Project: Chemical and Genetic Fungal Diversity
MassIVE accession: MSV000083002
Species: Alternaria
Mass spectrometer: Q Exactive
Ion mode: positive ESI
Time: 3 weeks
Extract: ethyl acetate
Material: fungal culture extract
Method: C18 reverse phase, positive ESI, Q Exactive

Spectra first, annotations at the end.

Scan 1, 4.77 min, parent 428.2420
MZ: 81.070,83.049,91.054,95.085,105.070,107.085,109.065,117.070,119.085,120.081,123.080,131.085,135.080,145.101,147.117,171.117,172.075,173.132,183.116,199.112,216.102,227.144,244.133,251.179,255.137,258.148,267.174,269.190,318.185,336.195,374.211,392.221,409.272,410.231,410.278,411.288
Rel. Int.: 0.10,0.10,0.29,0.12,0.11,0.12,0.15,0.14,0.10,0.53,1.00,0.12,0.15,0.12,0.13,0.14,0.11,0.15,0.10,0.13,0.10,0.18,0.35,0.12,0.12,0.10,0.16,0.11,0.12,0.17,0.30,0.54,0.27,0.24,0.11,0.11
assignment: C6H9+,C5H7O+,C7H7+,C7H11+,C8H9+,C8H11+,C7H9O+,C9H9+,C9H11+,C8H10N+,C8H11O+,C10H11+,C9H11O+,C11H13+,C11H15+,C13H15+,C11H10NO+,C13H17+,C14H15+,C14H15O+,C13H14NO2+,C16H19O+,C15H18NO2+ (C10H16O3 lost),C19H23+ (C6H11NO5 lost),C17H19O2+ (C8H15NO3 lost),C16H20NO2+ (C9H14O3 lost),C19H23O+ (C6H11NO4 lost),C19H25O+ (C6H9NO4 lost),C22H24NO+ (C3H10O4 lost),C22H26NO2+ (C3H8O3 lost),C25H28NO2+ (3 H2O lost),C25H30NO3+ (2 H2O lost),-,C25H32NO4+ (H2O lost),-,-
Scan 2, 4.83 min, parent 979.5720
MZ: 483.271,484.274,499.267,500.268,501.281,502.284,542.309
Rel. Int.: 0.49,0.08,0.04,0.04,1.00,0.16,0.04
assignment: C27H40NaO6+,-,-,-,C27H42NaO7+,-,-
Scan 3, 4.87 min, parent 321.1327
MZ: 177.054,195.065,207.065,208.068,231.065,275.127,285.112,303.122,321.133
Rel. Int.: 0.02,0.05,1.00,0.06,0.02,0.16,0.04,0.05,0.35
assignment: C10H9O3+ (C7H12O3 lost),C10H11O4+ (piece *c1c(O)c2c(c(C)c1OC)COC2=O),C11H11O4+ (piece *Cc1c(O)c2c(c(C)c1OC)COC2=O),-,-,C16H19O4+ (CH2O2 lost),C17H17O4+ (2 H2O lost),C17H19O5+ (H2O lost),precursor
Scan 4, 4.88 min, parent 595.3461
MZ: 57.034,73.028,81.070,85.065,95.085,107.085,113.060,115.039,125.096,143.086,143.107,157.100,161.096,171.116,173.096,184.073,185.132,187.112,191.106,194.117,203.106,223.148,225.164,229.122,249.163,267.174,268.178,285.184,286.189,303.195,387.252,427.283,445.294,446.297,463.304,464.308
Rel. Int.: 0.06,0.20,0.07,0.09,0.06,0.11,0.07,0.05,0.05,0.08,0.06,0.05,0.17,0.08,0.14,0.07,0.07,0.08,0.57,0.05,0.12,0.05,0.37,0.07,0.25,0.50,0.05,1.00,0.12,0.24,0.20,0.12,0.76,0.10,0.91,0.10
assignment: C3H5O+,C3H5O2+,C6H9+,C5H9O+,C7H11+,C8H11+,C6H9O2+,C5H7O3+,C8H13O+,C11H11+,C8H15O2+,C12H13+,C11H13O+,C13H15+,C12H13O+,-,C14H17+,C13H15O+,C12H15O2+,-,C13H15O2+,C17H19+,C17H21+,C15H17O2+,C19H21+,C19H23O+,-,C19H25O2+,-,C19H27O3+,C24H35O4+,C27H39O4+ (C5H12O6 lost),C27H41O5+ (C5H10O5 lost),-,C27H43O6+ (C5H8O4 lost),-
Scan 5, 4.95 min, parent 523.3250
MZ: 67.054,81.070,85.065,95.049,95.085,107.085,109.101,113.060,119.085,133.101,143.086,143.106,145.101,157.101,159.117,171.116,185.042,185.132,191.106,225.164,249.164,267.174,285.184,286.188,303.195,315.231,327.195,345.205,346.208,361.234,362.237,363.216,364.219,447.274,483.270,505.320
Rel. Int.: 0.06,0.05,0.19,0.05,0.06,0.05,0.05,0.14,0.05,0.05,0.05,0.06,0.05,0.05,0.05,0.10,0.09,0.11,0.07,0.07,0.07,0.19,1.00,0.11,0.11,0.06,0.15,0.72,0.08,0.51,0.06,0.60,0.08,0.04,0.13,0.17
assignment: C5H7+,C6H9+,C5H9O+,C6H7O+,C7H11+,C8H11+,C8H13+,C6H9O2+,C9H11+,C10H13+,C11H11+,C8H15O2+,C11H13+,C12H13+,C12H15+,C13H15+,-,C14H17+,C12H15O2+,C17H21+,C19H21+,C19H23O+,C19H25O2+,-,C19H27O3+,C21H31O2+,-,C21H29O4+ (C8H18O4 lost),-,-,-,C21H31O5+ (C8H16O3 lost),-,C26H39O6+ (C3H8O2 lost),-,-
Scan 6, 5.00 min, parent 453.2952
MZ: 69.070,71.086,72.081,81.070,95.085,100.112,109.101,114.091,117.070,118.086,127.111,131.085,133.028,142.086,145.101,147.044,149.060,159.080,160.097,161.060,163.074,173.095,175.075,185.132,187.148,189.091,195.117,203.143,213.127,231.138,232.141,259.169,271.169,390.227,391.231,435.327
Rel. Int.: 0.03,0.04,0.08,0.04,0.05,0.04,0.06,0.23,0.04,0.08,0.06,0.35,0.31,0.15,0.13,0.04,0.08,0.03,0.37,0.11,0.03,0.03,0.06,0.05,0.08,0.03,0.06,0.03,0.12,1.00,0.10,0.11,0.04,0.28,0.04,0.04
assignment: -,C5H11+,C4H10N+,-,C7H11+,C6H14N+,C8H13+,C6H12NO+,-,C5H12NO2+,C8H15O+,C10H11+,C8H5O2+,C7H12NO2+,C11H13+,-,C9H9O2+,-,C7H14NO3+,C10H9O2+,-,-,C11H11O2+,C14H17+,C14H19+,-,C15H15+,-,C15H17O+,C15H19O2+,-,C17H23O2+ (C7H18N2O4 lost),-,C22H32NO5+ (C2H9NO lost),-,-
Scan 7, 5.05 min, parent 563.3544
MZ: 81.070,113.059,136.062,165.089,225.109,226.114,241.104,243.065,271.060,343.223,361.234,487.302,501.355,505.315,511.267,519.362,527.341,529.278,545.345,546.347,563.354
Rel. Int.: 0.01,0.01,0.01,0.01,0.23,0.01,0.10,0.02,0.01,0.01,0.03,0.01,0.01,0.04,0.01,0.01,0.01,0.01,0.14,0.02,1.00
assignment: -,-,-,-,C10H18NaO4+,-,C10H18NaO5+,C14H11O4+,-,-,C20H34NaO4+,C27H44NaO6+ (C3H8O2 lost),-,-,-,-,-,-,C30H50NaO7+ (H2O lost),-,precursor
Scan 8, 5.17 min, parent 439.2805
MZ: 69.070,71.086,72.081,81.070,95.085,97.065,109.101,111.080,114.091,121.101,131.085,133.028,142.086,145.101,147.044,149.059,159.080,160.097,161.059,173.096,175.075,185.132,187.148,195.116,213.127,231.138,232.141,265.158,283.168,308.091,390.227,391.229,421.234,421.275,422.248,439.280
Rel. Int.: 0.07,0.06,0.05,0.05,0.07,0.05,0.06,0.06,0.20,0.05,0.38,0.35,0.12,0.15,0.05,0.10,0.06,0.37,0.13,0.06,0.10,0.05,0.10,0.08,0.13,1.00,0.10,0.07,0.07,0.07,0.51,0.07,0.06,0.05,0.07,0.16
assignment: C5H9+,C5H11+,C4H10N+,C6H9+,C7H11+,C6H9O+,C8H13+,C7H11O+,C6H12NO+,C9H13+,C10H11+,C8H5O2+,C7H12NO2+,C11H13+,C9H7O2+,C9H9O2+,C11H11O+,C7H14NO3+,C10H9O2+,C12H13O+,C11H11O2+,C14H17+,C14H19+,C15H15+,C15H17O+,C15H19O2+,-,-,-,-,C22H32NO5+ (CH7NO lost),-,-,-,-,precursor
Scan 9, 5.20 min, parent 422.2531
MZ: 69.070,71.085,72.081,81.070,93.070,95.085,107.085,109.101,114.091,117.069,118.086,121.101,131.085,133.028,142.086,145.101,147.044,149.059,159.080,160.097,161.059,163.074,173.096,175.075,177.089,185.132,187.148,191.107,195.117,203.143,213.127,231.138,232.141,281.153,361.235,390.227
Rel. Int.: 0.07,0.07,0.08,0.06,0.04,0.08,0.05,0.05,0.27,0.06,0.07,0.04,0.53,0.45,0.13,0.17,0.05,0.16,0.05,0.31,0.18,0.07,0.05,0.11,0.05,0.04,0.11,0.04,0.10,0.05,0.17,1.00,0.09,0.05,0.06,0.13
assignment: -,-,C4H10N+,-,-,-,-,-,C6H12NO+,C9H9+,C5H12NO2+,-,C10H11+,C8H5O2+,C7H12NO2+,C11H13+,C9H7O2+,C9H9O2+,C11H11O+,C7H14NO3+,C10H9O2+,C10H11O2+,C12H13O+,C11H11O2+,-,C14H17+,C14H19+,-,C15H15+,C14H19O+,C15H17O+,C15H19O2+ (C8H17NO4 lost),-,-,-,C22H32NO5+ (CH4O lost)
Scan 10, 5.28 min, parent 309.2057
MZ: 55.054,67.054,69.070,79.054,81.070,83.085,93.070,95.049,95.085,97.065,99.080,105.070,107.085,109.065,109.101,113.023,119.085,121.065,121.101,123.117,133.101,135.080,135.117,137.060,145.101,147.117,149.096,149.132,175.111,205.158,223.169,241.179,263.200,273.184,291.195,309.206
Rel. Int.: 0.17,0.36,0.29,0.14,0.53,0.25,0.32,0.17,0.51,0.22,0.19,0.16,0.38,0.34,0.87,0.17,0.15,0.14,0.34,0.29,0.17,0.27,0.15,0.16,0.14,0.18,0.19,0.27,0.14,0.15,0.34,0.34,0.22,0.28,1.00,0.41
assignment: C4H7+,C5H7+,C5H9+,C6H7+,C6H9+,C6H11+,C7H9+,-,C7H11+,C6H9O+,-,C8H9+,C8H11+,C7H9O+,C8H13+,-,C9H11+ (C9H18O4 lost),C8H9O+ (C10H20O3 lost),C9H13+ (C9H16O4 lost),C9H15+ (C9H14O4 lost),C10H13+ (C8H16O4 lost),C9H11O+ (C9H18O3 lost),C10H15+ (C8H14O4 lost),-,C11H13+ (C7H16O4 lost),C11H15+ (C7H14O4 lost),C10H13O+ (C8H16O3 lost),C11H17+ (C7H12O4 lost),-,-,-,-,C17H27O2+ (CH2O2 lost),C18H25O2+ (2 H2O lost),C18H27O3+ (H2O lost),precursor
Scan 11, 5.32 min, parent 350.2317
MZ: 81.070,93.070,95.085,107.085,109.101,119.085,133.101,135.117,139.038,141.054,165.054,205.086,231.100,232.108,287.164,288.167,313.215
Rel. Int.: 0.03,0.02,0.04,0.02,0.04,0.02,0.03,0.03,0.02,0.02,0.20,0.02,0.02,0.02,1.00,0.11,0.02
assignment: -,-,C7H11+,-,C8H13+,-,-,-,-,-,C9H9O3+ (C11H23NO lost),-,-,-,C18H23O3+ (C2H9NO lost),-,-
Scan 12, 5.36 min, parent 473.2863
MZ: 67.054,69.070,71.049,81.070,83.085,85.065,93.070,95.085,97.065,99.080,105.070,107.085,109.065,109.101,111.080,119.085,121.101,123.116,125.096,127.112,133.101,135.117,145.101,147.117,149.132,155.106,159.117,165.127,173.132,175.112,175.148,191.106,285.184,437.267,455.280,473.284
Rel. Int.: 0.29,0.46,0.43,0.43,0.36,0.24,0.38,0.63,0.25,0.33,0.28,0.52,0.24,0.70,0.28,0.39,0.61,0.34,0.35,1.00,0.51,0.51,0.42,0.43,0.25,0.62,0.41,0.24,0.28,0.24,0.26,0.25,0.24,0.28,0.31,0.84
assignment: C5H7+,C5H9+,C4H7O+,C6H9+,C6H11+,C5H9O+,C7H9+,C7H11+,C6H9O+,C6H11O+,C8H9+,C8H11+,C7H9O+,C8H13+,C7H11O+,C9H11+,C9H13+,C9H15+,C8H13O+,C8H15O+,C10H13+,C10H15+,C11H13+,C11H15+,C11H17+,C9H15O2+,C12H15+,C11H17O+,C13H17+,C12H15O+,C13H19+,C12H15O2+,C19H25O2+ (C7H17NaO4 lost),-,-,precursor
Scan 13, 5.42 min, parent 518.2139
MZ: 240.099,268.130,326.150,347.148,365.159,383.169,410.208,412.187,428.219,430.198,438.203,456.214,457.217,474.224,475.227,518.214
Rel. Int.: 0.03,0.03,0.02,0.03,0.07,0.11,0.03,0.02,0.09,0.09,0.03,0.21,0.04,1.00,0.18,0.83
assignment: -,-,-,-,C19H25O7+ (C9H8NNa lost),C20H26NNaO5+•,-,-,C26H31NNaO3+ (C2H2O4 lost),C25H29NNaO4+ (C3H4O3 lost),-,C27H31NNaO4+ (CH2O3 lost),-,C27H33NNaO5+ (CO2 lost),-,precursor
Scan 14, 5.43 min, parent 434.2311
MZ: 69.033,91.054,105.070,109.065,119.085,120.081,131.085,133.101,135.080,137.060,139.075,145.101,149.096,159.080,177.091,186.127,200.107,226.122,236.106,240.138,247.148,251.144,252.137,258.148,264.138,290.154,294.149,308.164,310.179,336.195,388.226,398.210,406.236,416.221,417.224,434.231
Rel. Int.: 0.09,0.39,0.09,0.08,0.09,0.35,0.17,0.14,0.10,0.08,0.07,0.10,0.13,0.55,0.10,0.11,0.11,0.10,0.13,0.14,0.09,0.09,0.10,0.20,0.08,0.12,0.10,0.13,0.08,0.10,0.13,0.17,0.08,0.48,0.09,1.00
assignment: C4H5O+,C7H7+,C8H9+,C7H9O+,C9H11+,C8H10N+,C10H11+,C10H13+,C9H11O+,C8H9O2+,C8H11O2+,C11H13+,C10H13O+,C11H11O+,C11H13O2+,C13H16N+,C13H14NO+,C15H16NO+,C16H14NO+ (C11H18O3 lost),C16H18NO+ (C11H14O3 lost),C19H19+ (C8H13NO4 lost),-,C17H18NO+ (C10H14O3 lost),C16H20NO2+ (C11H12O2 lost),C18H18NO+ (C9H14O3 lost),C20H20NO+ (C7H12O3 lost),C19H20NO2+ (C8H12O2 lost),C20H22NO2+ (C7H10O2 lost),C20H24NO2+ (C7H8O2 lost),C22H26NO2+ (C5H6O2 lost),C26H30NO2+ (CH2O2 lost),C27H28NO2+ (2 H2O lost),C26H32NO3+ (CO lost),C27H30NO3+ (H2O lost),-,precursor
Scan 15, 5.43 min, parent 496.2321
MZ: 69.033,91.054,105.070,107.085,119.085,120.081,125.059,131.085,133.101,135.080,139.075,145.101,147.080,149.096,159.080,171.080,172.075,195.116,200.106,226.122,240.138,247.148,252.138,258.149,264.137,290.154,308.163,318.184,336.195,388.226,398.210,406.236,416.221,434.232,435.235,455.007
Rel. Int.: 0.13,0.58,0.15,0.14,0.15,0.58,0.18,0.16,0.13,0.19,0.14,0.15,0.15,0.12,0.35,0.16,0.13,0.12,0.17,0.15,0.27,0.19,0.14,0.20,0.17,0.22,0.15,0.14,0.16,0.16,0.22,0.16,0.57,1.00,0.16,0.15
assignment: -,C7H7+,C8H9+,-,C9H11+,C8H10N+,C7H9O2+,C10H11+,C10H13+,C9H11O+,-,C11H13+,C10H11O+,C10H13O+,C11H11O+,-,C11H10NO+,C15H15+,C13H14NO+,C15H16NO+,C16H18NO+,C19H19+,C17H18NO+,C16H20NO2+,C18H18NO+,C20H20NO+,-,C22H24NO+ (C6H10O6 lost),C22H26NO2+ (C6H8O5 lost),-,C27H28NO2+ (CH6O5 lost),-,C27H30NO3+ (CH4O4 lost),C27H32NO4+ (CH2O3 lost),-,-
Scan 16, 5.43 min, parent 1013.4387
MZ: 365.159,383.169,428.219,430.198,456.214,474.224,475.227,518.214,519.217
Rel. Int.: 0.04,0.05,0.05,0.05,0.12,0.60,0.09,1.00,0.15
assignment: -,C19H27O8+,C26H31NNaO3+,C25H29NNaO4+,C27H31NNaO4+,C27H33NNaO5+,-,C28H33NNaO7+,-
Scan 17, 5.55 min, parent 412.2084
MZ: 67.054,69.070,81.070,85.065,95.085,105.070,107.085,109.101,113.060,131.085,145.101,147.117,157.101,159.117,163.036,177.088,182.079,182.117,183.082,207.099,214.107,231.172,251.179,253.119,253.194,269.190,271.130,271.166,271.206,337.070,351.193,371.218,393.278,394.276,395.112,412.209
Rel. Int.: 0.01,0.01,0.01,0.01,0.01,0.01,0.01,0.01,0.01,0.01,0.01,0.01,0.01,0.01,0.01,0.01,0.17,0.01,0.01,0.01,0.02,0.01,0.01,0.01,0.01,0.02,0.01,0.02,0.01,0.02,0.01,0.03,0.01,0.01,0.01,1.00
assignment: -,-,C6H9+,C5H9O+,C7H11+,C8H9+,C8H11+,-,C6H9O2+,C10H11+,C11H13+,C11H15+,C12H13+,-,C7H8NaO3+,C9H14NaO2+,C7H13NNaO3+,C10H16NO2+,-,-,C10H16NO4+ (C12H15NaO lost),-,C19H23+ (C3H8NNaO5 lost),C15H18NaO2+ (C7H13NO3 lost),C19H25+ (C3H6NNaO5 lost),C19H25O+ (C3H6NNaO4 lost),C15H20NaO3+ (C7H11NO2 lost),C16H24NaO2+ (C6H7NO3 lost),C19H27O+ (C3H4NNaO4 lost),-,-,-,-,-,-,precursor
Scan 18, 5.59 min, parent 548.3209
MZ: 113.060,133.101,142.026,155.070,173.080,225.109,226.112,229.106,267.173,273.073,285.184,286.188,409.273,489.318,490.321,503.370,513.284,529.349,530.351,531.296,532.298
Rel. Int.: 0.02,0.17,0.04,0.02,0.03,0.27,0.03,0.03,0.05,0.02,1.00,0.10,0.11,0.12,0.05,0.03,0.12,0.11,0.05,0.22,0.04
assignment: -,C10H13+,-,-,-,-,-,-,C19H23O+,-,C19H25O2+,-,-,-,-,-,-,-,-,C27H45N2NaO5P+ (NH3 lost),-

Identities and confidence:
1 (428.2420): Composition C25H34NO5+; not identified further.
2 (979.5720): Ion C54H84NaO14+, likely [2M+Na]+ of C27H42O7; structure open. Class: Steroids and steroid derivatives. Another ion of the same compound would help confirm this.
3 (321.1327): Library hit: mycophenolic acid; C17H20O6; [M+H]+; COc1c(C)c2c(c(O)c1CC=C(C)CCC(=O)O)C(=O)OC2. Class: Organoheterocyclic compounds > Isocoumarans.
4 (595.3461): Ion C32H51O10+, likely [M+H]+ of C32H50O10; structure open. Class: Steroids and steroid derivatives.
5 (523.3250): Ion C29H47O8+, likely [M+H]+ of C29H46O8; structure open.
6 (453.2952): Ion C24H41N2O6+, likely [M+NH4]+ of C24H37NO6; structure open.
7 (563.3544): Ion C30H52NaO8+, likely [M+Na]+ of C30H52O8; structure open.
8 (439.2805): Formula only (level 4): C23H35NO6, [M+NH4]+.
9 (422.2531): Level 3: related to the [M+H]+ ion of Berkedrimane B, CC(=O)NC(C(=O)OC1CCC(C)(C)C2CC=C3C(=O)OCC3(O)C12C)C(C)C, with +CH2 (+14.0157 Da). That gives C23H35NO6 ([M+H]+). Treat the relationship as a lead only.
10 (309.2057): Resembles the [M+H]+ spectrum of Muronic acid (C=C1C(=O)OC(CCCCCCCCCCCCCC(C)=O)C1C(=O)O, m/z 367.2479); the precursor differs by -C3H6O. Likely C18H28O4, observed as [M+H]+. The formula is firmer than the structure.
11 (350.2317): Composition C20H32NO4+; not identified further. Another ion of the same compound would help confirm this.
12 (473.2863): Level 4: C26H42O6 | [M+Na]+.
13 (518.2139): Composition C28H33NNaO7+; not identified further. Class: Cytochalasans. May be an in-source fragment.
14 (434.2311): Composition C27H32NO4+; not identified further. May be an in-source fragment.
15 (496.2321): Tentative: Cytochalasine (C28H33NO7, [M+H]+), CC1CC=CC2C3OC3(C)C(C)C3C(Cc4ccccc4)NC(=O)C23OC(=O)OC=CC(C)(O)C1=O, or a close isomer. Compound class: Alkaloids and derivatives / Cytochalasans.
16 (1013.4387): Composition C56H66N2NaO14+; not identified further.
17 (412.2084): Ion C22H31NNaO5+, likely [M+Na]+ of C22H31NO5; structure open.
18 (548.3209): Formula C27H48N3O5P ([M+Na]+), rings plus double bonds: 6. No structure assigned.
